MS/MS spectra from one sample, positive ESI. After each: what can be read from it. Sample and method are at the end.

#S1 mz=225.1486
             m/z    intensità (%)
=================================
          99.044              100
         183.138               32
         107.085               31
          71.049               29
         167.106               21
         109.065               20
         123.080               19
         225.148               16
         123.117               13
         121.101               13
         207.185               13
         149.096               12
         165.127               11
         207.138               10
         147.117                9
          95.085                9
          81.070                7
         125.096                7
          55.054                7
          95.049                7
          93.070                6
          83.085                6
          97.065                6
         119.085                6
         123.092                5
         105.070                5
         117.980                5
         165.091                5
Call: The ion is C13H21O3+. It comes off at 4.9 min.

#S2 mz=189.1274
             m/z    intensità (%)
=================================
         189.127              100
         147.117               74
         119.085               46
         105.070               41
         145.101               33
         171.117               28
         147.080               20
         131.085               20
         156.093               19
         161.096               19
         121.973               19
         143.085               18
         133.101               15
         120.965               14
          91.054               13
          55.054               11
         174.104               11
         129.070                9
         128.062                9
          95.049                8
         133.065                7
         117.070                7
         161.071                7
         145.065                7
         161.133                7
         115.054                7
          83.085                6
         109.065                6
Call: The ion is C13H17O+. It comes off at 5.3 min.

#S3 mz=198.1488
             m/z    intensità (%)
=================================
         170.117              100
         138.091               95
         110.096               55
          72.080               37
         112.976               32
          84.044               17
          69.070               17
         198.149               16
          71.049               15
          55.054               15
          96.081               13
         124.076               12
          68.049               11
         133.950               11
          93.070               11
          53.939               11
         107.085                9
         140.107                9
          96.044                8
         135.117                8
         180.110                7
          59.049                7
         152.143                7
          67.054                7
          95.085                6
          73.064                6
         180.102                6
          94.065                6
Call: The ion is C11H20NO2+. It comes off at 5.5 min.

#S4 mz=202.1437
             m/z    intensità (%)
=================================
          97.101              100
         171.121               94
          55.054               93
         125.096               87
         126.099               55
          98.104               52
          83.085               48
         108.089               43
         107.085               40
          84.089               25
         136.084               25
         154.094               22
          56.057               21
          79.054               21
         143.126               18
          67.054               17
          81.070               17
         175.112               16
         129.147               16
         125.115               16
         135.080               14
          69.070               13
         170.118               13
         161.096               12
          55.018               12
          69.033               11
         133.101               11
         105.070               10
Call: The ion is C10H20NO3+. It comes off at 5.3 min.

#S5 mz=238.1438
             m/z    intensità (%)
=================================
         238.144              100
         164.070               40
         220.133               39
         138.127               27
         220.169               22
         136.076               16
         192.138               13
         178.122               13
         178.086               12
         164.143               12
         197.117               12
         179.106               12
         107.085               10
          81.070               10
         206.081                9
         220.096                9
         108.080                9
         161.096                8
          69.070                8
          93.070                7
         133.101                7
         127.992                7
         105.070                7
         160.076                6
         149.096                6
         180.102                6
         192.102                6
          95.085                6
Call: The ion is C13H20NO3+. It comes off at 5.0 min.

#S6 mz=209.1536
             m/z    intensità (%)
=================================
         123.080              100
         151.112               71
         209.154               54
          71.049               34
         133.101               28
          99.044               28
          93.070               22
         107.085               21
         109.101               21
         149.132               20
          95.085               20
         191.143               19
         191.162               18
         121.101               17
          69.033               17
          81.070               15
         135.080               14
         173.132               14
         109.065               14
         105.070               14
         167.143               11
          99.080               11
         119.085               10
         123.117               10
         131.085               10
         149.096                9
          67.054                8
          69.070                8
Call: The ion is C13H21O2+. It comes off at 4.7 min.

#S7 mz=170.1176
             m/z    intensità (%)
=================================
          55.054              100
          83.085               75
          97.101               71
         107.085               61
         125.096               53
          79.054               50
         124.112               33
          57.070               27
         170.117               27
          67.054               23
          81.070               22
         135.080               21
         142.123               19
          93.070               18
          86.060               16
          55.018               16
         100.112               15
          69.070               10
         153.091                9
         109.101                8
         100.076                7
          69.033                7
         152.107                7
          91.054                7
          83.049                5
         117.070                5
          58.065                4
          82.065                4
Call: Level 3: related to the [M+H-H2O]+ ion of Azelaic acid, O=C(O)CCCCCCCC(=O)O, with +HN -O (-0.9840 Da). That gives C9H16NO2+. Suggests O replaced by NH (such as acid to amide). The link is tentative. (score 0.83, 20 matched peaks). It comes off at 5.3 min.

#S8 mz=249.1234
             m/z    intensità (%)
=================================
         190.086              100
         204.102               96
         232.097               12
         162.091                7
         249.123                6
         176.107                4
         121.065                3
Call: Ion C13H17N2O3+, likely [M+H]+ of C13H16N2O3; structure open. It comes off at 4.7 min.
Possible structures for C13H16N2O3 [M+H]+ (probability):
  2-(5-methoxy-1,3-dimethyl-2-oxoindol-3-yl)acetamide, COc1ccc2c(c1)C(C)(CC(N)=O)C(=O)N2C 0.30
  none of these 0.70

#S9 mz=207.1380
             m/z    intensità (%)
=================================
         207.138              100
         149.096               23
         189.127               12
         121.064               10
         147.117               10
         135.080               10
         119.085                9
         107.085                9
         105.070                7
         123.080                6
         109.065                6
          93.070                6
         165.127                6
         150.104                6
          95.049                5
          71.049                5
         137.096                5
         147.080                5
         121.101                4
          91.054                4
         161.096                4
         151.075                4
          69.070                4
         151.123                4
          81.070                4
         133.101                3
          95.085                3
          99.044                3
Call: The ion is C13H19O2+. It comes off at 5.3 min.

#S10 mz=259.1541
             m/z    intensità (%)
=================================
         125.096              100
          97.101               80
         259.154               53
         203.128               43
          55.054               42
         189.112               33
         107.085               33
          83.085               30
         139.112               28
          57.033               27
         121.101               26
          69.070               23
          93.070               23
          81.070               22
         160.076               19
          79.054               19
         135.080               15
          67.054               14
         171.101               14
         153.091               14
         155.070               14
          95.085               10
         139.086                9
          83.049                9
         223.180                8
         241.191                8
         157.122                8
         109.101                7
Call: The ion is C13H23O5+. It comes off at 4.7 min.

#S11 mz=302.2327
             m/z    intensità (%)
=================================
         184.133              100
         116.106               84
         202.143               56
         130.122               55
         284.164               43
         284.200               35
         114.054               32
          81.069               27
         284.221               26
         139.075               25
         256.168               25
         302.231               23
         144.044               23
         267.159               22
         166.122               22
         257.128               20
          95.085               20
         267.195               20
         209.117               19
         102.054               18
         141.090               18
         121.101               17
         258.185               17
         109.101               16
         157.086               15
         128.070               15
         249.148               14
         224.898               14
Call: The ion is C16H32NO4+. It comes off at 4.9 min.

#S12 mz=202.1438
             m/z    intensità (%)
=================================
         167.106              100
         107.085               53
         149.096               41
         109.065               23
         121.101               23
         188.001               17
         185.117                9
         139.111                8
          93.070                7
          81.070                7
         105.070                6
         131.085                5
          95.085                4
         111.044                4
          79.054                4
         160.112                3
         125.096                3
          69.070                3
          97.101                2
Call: Ion C10H20NO3+, likely [M+NH4]+ of C10H16O3; structure open. Likely class: Lactones. It comes off at 4.6 min.
Possible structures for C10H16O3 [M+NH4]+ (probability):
  CC(=O)CCCCC1CCC(=O)O1 (in silico) 0.17
  CC(=O)CCC1CC(=O)OC1(C)C 0.03
  6,6-dimethyl-5-(2-oxopropyl)oxan-2-one, CC(=O)CC1CCC(=O)OC1(C)C 0.03
  none of these 0.77

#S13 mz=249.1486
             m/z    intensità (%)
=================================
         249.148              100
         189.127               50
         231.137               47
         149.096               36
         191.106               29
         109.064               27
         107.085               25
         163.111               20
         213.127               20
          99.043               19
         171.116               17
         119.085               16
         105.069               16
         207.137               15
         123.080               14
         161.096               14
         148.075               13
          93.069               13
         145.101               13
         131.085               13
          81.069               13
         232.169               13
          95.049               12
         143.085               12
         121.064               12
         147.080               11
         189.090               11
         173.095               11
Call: The ion is C15H21O3+. It comes off at 5.2 min.

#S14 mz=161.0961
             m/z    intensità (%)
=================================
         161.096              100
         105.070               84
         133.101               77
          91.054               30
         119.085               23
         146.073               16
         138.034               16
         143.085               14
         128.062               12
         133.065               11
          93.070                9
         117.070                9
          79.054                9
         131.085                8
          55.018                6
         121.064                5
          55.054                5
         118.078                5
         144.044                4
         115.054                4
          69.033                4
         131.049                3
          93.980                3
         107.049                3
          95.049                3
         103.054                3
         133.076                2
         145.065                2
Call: The ion is C11H13O+. May be an in-source fragment. It comes off at 4.9 min.

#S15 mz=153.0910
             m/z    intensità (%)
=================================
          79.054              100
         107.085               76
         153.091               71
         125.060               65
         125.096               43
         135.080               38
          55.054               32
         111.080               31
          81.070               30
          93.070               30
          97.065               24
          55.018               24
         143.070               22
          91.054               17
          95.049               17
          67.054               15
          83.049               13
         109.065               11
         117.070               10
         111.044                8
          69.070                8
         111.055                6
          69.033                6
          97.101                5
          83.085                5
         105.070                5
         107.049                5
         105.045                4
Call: The ion is C9H13O2+. May be an in-source fragment. It comes off at 5.4 min.

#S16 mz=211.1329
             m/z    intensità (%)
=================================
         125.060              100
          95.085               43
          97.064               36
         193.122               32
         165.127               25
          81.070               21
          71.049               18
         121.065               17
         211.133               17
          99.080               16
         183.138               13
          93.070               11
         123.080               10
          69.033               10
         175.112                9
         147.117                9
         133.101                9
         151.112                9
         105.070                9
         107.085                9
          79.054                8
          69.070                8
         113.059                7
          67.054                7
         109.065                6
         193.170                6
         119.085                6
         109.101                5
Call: The ion is C12H19O3+. It comes off at 4.7 min.
Possible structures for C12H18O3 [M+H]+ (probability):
  Pestatheranone A, CCCC(=O)CCCC1=C(C)C(=O)OC1 0.15
  none of these 0.85

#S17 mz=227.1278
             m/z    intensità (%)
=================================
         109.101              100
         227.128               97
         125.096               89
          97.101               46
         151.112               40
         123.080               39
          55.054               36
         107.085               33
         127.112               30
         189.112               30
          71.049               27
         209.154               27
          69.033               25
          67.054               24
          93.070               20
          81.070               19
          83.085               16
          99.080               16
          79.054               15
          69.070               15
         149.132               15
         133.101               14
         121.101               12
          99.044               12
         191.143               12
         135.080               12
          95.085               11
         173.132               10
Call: The ion is C12H19O4+. It comes off at 4.7 min.

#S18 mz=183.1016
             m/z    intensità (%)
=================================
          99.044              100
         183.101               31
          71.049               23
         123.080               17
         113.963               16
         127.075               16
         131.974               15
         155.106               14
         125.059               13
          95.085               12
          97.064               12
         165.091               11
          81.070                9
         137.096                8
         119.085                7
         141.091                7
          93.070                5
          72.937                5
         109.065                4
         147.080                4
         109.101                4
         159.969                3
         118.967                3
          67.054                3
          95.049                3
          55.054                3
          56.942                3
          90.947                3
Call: The ion is C10H15O3+. It comes off at 4.8 min.

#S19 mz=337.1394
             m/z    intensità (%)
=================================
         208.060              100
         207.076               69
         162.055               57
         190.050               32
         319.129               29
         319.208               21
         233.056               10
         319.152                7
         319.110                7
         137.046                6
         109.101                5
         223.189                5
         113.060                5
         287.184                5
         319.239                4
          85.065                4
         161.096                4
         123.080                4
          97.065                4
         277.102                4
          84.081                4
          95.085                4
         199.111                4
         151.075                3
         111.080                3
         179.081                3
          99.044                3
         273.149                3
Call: The ion is C16H21N2O6+. It comes off at 5.4 min.

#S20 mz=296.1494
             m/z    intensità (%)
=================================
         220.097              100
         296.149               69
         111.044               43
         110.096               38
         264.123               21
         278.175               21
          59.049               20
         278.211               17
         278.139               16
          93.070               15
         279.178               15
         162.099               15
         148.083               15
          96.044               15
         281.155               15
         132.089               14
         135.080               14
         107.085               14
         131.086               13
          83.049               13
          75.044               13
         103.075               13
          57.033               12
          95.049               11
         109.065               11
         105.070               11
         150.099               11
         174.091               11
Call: The ion is C15H22NO5+. It comes off at 4.9 min.

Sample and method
Instrument: Orbitrap Fusion Lumos
Method: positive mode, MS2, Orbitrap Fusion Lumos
Material: algal extract
Dataset: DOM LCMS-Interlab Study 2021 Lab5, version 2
